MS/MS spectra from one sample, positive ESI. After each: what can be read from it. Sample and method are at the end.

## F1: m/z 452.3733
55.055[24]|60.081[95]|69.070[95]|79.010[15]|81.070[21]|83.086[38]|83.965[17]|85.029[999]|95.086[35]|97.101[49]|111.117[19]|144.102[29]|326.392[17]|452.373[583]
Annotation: Composition C27H50NO4+; not identified further. It comes off at 7.1 min.
Peak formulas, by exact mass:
  452.373 C27H50NO4+ (precursor)
  97.101 C7H13+
  85.029 C4H5O2+
  69.070 C5H9+
  60.081 C3H10N+

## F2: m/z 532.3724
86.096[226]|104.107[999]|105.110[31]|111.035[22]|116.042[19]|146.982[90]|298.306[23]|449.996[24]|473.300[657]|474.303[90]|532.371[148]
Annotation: [M+Na]+ of LPC O-18:0, C26H56NO6P; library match, given at the level the spectrum supports. Branching and the place of the chain on the backbone are not determined. It comes off at 7.1 min.
Peak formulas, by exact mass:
  532.371 C26H56NNaO6P+ (precursor)
  473.300 C23H47NaO6P+
  146.982 C2H5NaO4P+
  104.107 C5H14NO+
  86.096 C5H12N+

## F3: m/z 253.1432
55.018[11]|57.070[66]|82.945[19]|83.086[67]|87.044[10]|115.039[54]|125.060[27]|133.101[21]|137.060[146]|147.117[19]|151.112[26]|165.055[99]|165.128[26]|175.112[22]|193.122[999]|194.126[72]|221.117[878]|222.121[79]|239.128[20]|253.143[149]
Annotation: Ion C14H21O4+, likely [M+H]+ of C14H20O4; structure open. It comes off at 6.7 min.
Peak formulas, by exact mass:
  253.143 C14H21O4+ (precursor)
  221.117 C13H17O3+
  193.122 C12H17O2+
  165.055 C9H9O3+
  137.060 C8H9O2+
  115.039 C5H7O3+
  83.086 C6H11+
  57.070 C4H9+
Structure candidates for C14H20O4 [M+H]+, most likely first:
  0.09 COC(=O)CCC(=O)C1=C(C)C(=O)CCC1(C)C (in silico)
  0.07 COC(=O)C1(C)CC2C(=O)CC1(C)C(=O)C2(C)C
  0.84 other

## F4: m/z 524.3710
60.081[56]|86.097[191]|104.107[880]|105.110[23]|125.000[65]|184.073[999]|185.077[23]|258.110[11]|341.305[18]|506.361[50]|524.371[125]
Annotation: Fragments are those of a lysophosphatidylcholine. Mass fits LPC 18:0, C26H54NO7P, as [M+H]+. Branching and the place of the chain on the backbone are not determined. It comes off at 7.0 min.
Peak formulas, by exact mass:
  524.371 C26H55NO7P+ (precursor)
  506.361 C26H53NO6P+
  184.073 C5H15NO4P+
  125.000 C2H6O4P+
  104.107 C5H14NO+
  86.097 C5H12N+
  60.081 C3H10N+

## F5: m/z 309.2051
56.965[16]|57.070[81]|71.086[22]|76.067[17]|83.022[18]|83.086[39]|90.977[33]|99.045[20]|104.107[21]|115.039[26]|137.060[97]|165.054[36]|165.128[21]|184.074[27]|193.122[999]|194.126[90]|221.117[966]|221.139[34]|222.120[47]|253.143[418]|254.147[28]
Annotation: Ion C18H29O4+, likely [M+H]+ of C18H28O4; structure open. It comes off at 6.7 min.
Peak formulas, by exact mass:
  253.143 C14H21O4+
  221.117 C13H17O3+
  193.122 C12H17O2+
  137.060 C8H9O2+
  57.070 C4H9+

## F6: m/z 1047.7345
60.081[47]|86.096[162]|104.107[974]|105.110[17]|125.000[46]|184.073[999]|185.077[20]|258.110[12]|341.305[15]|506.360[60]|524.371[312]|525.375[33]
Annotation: Composition C52H109N2O14P2+; not identified further. It comes off at 6.9 min.
Peak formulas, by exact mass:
  506.360 C26H53NO6P+
  184.073 C5H15NO4P+
  125.000 C2H6O4P+
  104.107 C5H14NO+
  86.096 C5H12N+
  60.081 C3H10N+

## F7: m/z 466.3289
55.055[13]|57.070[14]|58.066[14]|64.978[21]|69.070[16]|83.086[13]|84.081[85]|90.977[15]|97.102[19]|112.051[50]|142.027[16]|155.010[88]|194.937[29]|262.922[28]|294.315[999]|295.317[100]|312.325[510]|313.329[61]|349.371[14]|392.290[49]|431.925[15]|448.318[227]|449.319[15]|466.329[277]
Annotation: Ion C23H49NO6P+, likely [M+H]+ of C23H48NO6P; structure open. It comes off at 7.1 min.
Peak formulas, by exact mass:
  466.329 C23H49NO6P+ (precursor)
  448.318 C23H47NO5P+
  312.325 C20H42NO+
  294.315 C20H40N+
  155.010 C3H8O5P+
  84.081 C5H10N+
Structure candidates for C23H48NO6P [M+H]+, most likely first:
  0.09 CCCCCCCCC=CCCCCCCCCNCCOP(=O)(O)OCC(O)CO (in silico)
  0.91 other

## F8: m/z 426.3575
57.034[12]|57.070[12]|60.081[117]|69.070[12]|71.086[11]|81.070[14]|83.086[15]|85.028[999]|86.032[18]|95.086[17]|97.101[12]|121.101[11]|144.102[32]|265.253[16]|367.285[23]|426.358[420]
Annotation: Composition C25H48NO4+; not identified further. Class: Fatty Acyls. It comes off at 6.9 min.
Peak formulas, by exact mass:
  426.358 C25H48NO4+ (precursor)
  85.028 C4H5O2+
  60.081 C3H10N+

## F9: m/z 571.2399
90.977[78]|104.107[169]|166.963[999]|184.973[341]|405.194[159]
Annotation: No confident match or formula. It comes off at 6.9 min.

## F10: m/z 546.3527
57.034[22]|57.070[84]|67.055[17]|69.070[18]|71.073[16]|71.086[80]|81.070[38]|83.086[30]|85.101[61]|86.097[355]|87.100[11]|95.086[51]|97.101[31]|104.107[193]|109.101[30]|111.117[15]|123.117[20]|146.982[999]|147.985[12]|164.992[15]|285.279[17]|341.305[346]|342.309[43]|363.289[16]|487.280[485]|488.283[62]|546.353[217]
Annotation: Composition C26H54NNaO7P+; not identified further. Class: Glycerophospholipids. It comes off at 6.8 min.
Peak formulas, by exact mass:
  546.353 C26H54NNaO7P+ (precursor)
  487.280 C23H45NaO7P+
  341.305 C21H41O3+
  146.982 C2H5NaO4P+
  104.107 C5H14NO+
  95.086 C7H11+
  86.097 C5H12N+
  85.101 C6H13+
  71.086 C5H11+
  57.070 C4H9+

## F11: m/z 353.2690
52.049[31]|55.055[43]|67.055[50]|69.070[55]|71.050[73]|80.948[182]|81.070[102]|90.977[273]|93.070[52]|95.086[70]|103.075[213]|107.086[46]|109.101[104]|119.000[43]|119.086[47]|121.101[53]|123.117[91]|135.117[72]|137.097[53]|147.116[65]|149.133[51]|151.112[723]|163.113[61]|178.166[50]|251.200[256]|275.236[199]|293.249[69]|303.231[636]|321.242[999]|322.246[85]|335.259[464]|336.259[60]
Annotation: Ion C21H37O4+, likely [M+H]+ of C21H36O4; structure open. It comes off at 6.8 min.
Peak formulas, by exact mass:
  335.259 C21H35O3+
  321.242 C20H33O3+
  303.231 C20H31O2+
  293.249 C19H33O2+
  275.236 C19H31O+
  251.200 C16H27O2+
  163.113 C11H15O+
  151.112 C10H15O+
  149.133 C11H17+
  147.116 C11H15+
  137.097 C9H13O+
  135.117 C10H15+
  123.117 C9H15+
  121.101 C9H13+
  119.086 C9H11+
  109.101 C8H13+
  107.086 C8H11+
  103.075 C5H11O2+
  95.086 C7H11+
  93.070 C7H9+
  81.070 C6H9+
  71.050 C4H7O+
  69.070 C5H9+
  67.055 C5H7+
  55.055 C4H7+

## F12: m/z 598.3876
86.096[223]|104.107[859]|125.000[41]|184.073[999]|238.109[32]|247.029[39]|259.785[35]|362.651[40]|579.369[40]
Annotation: [M+H]+ of LPC 24:5, C32H56NO7P (rule-based lipid annotation). It comes off at 6.7 min.
Peak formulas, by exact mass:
  184.073 C5H15NO4P+
  125.000 C2H6O4P+
  104.107 C5H14NO+
  86.096 C5H12N+

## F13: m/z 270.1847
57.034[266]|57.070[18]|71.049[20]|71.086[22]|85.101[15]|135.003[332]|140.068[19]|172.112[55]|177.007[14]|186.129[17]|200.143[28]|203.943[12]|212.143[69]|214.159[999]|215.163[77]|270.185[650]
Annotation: Ion C18H24NO+, likely [M+H]+ of C18H23NO; structure open. It comes off at 7.0 min.
Peak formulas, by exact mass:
  270.185 C18H24NO+ (precursor)
  214.159 C15H20N+
  212.143 C15H18N+
  172.112 C12H14N+
  57.034 C3H5O+

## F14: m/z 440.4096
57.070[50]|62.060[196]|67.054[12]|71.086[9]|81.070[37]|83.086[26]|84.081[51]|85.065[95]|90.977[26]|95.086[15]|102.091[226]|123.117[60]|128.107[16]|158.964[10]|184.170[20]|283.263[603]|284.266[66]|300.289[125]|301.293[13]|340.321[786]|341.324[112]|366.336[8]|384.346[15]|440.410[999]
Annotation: Ion C27H54NO3+, likely [M+H]+ of C27H53NO3; structure open. It comes off at 7.1 min.
Peak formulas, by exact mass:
  440.410 C27H54NO3+ (precursor)
  340.321 C21H42NO2+
  300.289 C18H38NO2+
  283.263 C18H35O2+
  123.117 C9H15+
  102.091 C5H12NO+
  85.065 C5H9O+
  84.081 C5H10N+
  81.070 C6H9+
  62.060 C2H8NO+
  57.070 C4H9+
Structure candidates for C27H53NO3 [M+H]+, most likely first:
  0.20 CCCCCCCCCCCCCCCC(=O)OCCN1C(C)(C)CC(O)CC1(C)C (in silico)
  0.80 other

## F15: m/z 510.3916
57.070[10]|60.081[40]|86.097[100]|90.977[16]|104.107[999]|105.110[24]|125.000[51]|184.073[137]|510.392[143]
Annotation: LPC O-18:0, C26H56NO6P, [M+H]+ (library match). It comes off at 7.1 min.
Peak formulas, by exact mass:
  510.392 C26H57NO6P+ (precursor)
  184.073 C5H15NO4P+
  125.000 C2H6O4P+
  104.107 C5H14NO+
  86.097 C5H12N+
  60.081 C3H10N+
  57.070 C4H9+

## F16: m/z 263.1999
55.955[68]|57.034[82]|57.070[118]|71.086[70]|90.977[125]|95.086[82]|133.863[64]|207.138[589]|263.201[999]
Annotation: Ion C17H27O2+, likely [M+H]+ of C17H26O2; structure open. It comes off at 6.9 min.
Peak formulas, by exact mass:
  263.201 C17H27O2+ (precursor)
  207.138 C13H19O2+
  95.086 C7H11+
  71.086 C5H11+
  57.070 C4H9+
  57.034 C3H5O+
Structure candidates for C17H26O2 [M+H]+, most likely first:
  0.48 1-(3,5-ditert-butyl-4-hydroxyphenyl)propan-1-one, CCC(=O)c1cc(C(C)(C)C)c(O)c(C(C)(C)C)c1
  0.52 other

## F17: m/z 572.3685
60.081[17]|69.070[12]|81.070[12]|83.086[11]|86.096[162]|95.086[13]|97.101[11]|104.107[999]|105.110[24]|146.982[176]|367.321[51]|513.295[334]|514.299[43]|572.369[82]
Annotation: Composition C28H56NNaO7P+; not identified further. Class: Glycerophospholipids. It comes off at 7.0 min.
Peak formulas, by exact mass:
  572.369 C28H56NNaO7P+ (precursor)
  513.295 C25H47NaO7P+
  367.321 C23H43O3+
  146.982 C2H5NaO4P+
  104.107 C5H14NO+
  86.096 C5H12N+

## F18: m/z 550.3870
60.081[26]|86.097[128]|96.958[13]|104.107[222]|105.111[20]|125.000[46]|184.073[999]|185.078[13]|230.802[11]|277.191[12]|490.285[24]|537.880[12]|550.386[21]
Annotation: Fragments are those of a lysophosphatidylcholine. Mass fits LPC 20:1, C28H56NO7P, as [M+H]+. It comes off at 7.0 min.
Peak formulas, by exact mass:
  550.386 C28H57NO7P+ (precursor)
  184.073 C5H15NO4P+
  125.000 C2H6O4P+
  104.107 C5H14NO+
  86.097 C5H12N+
